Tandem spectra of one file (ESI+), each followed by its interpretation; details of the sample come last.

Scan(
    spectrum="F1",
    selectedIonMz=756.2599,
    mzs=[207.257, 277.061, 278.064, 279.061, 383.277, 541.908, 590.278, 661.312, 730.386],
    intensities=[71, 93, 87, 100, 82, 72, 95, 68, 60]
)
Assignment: No annotation. Retention 9.7 min. Collision energy 50.

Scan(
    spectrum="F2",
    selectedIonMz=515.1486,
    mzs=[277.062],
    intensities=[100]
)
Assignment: No annotation. Retention 9.7 min. Collision energy 50.

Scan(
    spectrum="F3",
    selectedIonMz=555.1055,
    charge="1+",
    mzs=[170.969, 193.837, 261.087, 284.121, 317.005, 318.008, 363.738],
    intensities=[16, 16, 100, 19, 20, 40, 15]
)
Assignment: Not annotated. Retention 9.6 min. Collision energy 50.

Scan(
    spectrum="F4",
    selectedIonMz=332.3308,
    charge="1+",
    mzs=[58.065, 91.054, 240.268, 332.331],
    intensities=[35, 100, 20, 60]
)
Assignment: [M]+ of C23H42N: Benzyl-dimethyl-tetradecylammonium, CCCCCCCCCCCCCC[N+](C)(C)Cc1ccccc1, or an isomer much like it. Likely class: Benzene and substituted derivatives. Retention 9.7 min. Collision energy 50.
Possible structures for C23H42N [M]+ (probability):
  Benzyl-dimethyl-tetradecylammonium, CCCCCCCCCCCCCC[N+](C)(C)Cc1ccccc1 (96%)
  not listed (4%)

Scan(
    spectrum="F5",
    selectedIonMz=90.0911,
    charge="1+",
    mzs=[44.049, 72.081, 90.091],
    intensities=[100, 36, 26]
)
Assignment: Ion C4H12NO+, likely [M+H]+ of C4H11NO; structure open. Likely class: Organonitrogen compounds. Retention 9.6 min. Collision energy 50.
Possible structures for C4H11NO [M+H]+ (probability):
  Dimethylethanolamine, CN(C)CCO (40%)
  2-(ethylamino)ethanol, CCNCCO (12%)
  3-(methylamino)propan-1-ol, CNCCCO (4%)
  not listed (44%)

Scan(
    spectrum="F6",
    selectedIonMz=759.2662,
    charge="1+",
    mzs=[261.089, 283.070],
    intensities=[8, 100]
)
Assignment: No confident match or formula. Retention 9.6 min. Collision energy 50.

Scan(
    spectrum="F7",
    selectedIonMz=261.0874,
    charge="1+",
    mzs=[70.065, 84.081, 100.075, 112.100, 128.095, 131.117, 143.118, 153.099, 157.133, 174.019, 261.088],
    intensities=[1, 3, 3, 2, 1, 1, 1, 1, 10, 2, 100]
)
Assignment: 4-(2-Hydroxyethyl)-1-piperazineethanesulfonic acid, O=S(=O)(O)CCN1CCN(CCO)CC1; C8H18N2O4S, [M+Na]+. No standard was run. Likely class: Diazinanes. Retention 9.6 min. Collision energy 50.
Possible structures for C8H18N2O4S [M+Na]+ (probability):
  4-(2-Hydroxyethyl)-1-piperazineethanesulfonic acid, O=S(=O)(O)CCN1CCN(CCO)CC1 (98%)
  not listed (2%)

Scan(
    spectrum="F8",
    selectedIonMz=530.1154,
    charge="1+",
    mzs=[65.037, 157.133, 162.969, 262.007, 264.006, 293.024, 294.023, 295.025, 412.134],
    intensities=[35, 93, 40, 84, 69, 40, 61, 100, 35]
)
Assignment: No annotation. Retention 9.7 min. Collision energy 50.

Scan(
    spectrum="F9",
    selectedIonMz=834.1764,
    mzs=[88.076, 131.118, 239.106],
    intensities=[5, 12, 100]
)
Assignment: Not annotated. Retention 9.7 min. Collision energy 50.

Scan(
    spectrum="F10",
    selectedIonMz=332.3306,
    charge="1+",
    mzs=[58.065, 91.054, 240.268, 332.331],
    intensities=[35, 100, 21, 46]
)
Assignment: Ion formula C23H42N+; adduct and structure open. Likely class: Benzene and substituted derivatives. Retention 9.6 min. Collision energy 50.

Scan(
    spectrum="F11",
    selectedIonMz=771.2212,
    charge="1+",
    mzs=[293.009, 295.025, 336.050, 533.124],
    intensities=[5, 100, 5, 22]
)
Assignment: No annotation. Retention 9.7 min. Collision energy 50.

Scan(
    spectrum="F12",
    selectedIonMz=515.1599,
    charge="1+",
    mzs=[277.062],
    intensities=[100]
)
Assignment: Ion formula C16H36KN4O8S2+; adduct and structure open. This ion alone may not settle the call. Retention 9.6 min. Collision energy 50.

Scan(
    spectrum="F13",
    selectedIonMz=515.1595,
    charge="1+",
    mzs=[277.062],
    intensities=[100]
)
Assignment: Ion formula C16H36KN4O8S2+; adduct and structure open. This ion alone may not settle the call. Retention 9.7 min. Collision energy 50.

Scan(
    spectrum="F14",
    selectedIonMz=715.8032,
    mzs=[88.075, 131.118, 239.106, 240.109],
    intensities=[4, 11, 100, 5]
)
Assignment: Unknown. Retention 9.7 min. Collision energy 50.

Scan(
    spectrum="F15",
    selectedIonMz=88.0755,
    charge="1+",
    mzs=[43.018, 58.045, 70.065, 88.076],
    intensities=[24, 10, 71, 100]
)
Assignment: Peaks explained: 70.065 C4H8N+, 43.018 C2H3O+. Ion formula C4H10NO+; adduct and structure open. May be an in-source fragment. Retention 9.6 min. Collision energy 50.

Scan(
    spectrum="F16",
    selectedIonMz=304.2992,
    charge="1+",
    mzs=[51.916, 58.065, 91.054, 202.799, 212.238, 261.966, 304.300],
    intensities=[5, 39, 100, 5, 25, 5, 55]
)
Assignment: [M]+ of C21H38N: Benzododecinium, CCCCCCCCCCCC[N+](C)(C)Cc1ccccc1, or an isomer much like it. Likely class: Benzene and substituted derivatives. Retention 9.6 min. Collision energy 50.
Possible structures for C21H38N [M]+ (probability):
  Benzododecinium, CCCCCCCCCCCC[N+](C)(C)Cc1ccccc1 (97%)
  not listed (3%)

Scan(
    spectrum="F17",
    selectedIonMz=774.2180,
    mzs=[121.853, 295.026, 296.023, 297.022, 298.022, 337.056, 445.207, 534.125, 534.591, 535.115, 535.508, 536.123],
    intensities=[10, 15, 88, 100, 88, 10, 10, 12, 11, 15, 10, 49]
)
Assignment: Not annotated. Retention 9.7 min. Collision energy 50.

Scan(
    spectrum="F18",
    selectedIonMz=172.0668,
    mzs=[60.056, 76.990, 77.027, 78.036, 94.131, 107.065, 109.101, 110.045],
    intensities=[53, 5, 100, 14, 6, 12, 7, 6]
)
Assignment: Unknown. Retention 9.6 min. Collision energy 50.

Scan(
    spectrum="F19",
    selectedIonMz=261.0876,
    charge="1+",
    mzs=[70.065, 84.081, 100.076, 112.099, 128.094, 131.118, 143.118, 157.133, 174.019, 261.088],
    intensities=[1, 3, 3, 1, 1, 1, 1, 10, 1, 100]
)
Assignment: 4-(2-Hydroxyethyl)-1-piperazineethanesulfonic acid, O=S(=O)(O)CCN1CCN(CCO)CC1; C8H18N2O4S, [M+Na]+. No standard was run. Retention 9.7 min. Collision energy 50.
Possible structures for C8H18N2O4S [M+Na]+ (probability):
  4-(2-Hydroxyethyl)-1-piperazineethanesulfonic acid, O=S(=O)(O)CCN1CCN(CCO)CC1 (98%)
  not listed (2%)

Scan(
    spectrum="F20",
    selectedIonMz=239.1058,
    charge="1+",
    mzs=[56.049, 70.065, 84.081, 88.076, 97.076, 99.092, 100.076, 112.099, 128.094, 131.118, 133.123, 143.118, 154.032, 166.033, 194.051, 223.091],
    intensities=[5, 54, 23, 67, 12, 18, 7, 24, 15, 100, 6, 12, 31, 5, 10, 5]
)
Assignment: Fragment formulas: 131.118 C6H15N2O+, 88.076 C4H10NO+. Tentative: 4-(2-Hydroxyethyl)-1-piperazineethanesulfonic acid (C8H18N2O4S, [M+H]+), O=S(=O)([O-])CCN1CC[NH+](CCO)CC1, or a close isomer. Class: Diazinanes. Co-elutes with F14, which gives this ion as a fragment: possibly formed in the source. Retention 9.7 min. Collision energy 50.

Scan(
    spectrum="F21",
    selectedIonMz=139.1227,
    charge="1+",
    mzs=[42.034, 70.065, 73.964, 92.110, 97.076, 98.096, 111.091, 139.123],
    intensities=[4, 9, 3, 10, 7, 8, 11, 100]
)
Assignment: Fragment formulas: 111.091 C6H11N2+, 98.096 C6H12N+, 97.076 C5H9N2+, 70.065 C4H8N+. Ion formula C8H15N2+; adduct and structure open. Retention 9.6 min. Collision energy 50.

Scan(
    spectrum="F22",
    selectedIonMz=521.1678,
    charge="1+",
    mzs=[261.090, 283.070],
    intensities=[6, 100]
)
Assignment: Not annotated. Retention 9.6 min. Collision energy 50.

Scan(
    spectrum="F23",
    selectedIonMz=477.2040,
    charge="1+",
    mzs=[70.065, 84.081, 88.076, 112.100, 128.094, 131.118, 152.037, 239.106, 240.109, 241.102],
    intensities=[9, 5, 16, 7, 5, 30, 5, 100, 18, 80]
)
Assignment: Assigned ions: 241.102 C7H17N2O7+, 131.118 C6H15N2O+, 88.076 C4H10NO+, 70.065 C4H8N+. Ion formula C16H37N4O8S2+; adduct and structure open. Likely class: Diazinanes. Retention 9.6 min. Collision energy 50.

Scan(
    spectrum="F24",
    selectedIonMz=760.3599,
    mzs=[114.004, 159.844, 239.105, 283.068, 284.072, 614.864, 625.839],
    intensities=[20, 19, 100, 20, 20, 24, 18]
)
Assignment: Unknown. Retention 9.6 min. Collision energy 50.

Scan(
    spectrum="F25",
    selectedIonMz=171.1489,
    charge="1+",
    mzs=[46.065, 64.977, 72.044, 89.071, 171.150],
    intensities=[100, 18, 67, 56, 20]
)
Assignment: Ion C9H19N2O+, likely [M+H]+ of C9H18N2O; structure open. Likely class: Organic carbonic acids and derivatives. Retention 9.6 min. Collision energy 50.
Possible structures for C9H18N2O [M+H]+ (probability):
  1-Cyclohexyl-3-ethylurea, CCNC(=O)NC1CCCCC1 (10%)
  3-Cyclohexyl-1,1-dimethylurea, CN(C)C(=O)NC1CCCCC1 (6%)
  not listed (84%)

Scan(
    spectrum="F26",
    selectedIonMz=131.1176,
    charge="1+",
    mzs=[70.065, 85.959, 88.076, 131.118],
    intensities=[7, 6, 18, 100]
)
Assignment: Ion formula C6H15N2O+; adduct and structure open. May be an in-source fragment. Retention 9.7 min. Collision energy 50.

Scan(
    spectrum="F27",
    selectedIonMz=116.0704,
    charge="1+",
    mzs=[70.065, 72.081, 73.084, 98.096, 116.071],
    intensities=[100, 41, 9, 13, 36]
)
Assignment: Proline, O=C(O)C1CCCN1; C5H9NO2, [M+H]+. No standard was run. Likely class: Carboxylic acids and derivatives. Retention 9.6 min. Collision energy 50.
Possible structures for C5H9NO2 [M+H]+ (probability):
  Proline, O=C(O)C1CCCN1 (95%)
  not listed (5%)

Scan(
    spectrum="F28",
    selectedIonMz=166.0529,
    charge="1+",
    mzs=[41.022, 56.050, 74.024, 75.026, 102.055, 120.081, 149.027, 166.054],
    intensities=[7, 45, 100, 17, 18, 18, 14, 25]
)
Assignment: Main product ions: 74.024 C2H4NO2+, 56.050 C3H6N+. [M+H]+ of Methionine sulfoxide (C5H11NO3S); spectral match. CS(=O)CCC(N)C(=O)O. Retention 9.7 min. Collision energy 50.

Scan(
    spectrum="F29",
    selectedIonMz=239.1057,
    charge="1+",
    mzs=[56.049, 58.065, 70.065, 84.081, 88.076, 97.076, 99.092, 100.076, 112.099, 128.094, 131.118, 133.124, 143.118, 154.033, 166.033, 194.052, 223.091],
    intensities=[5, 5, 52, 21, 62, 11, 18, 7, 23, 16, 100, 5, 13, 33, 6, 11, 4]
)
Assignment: C8H18N2O4S, [M+H]+: 4-(2-Hydroxyethyl)-1-piperazineethanesulfonic acid or an isomer (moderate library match). O=S(=O)([O-])CCN1CC[NH+](CCO)CC1 Co-elutes with F24, which gives this ion as a fragment: possibly formed in the source. Retention 9.6 min. Collision energy 50.

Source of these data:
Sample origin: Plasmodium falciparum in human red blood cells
Instrument: Thermo Orbitrap Exploris 240
Health: infected
Strain: PfD7-GFP
Dose: 41 µM
Time: 12 h
Material: red blood cells
This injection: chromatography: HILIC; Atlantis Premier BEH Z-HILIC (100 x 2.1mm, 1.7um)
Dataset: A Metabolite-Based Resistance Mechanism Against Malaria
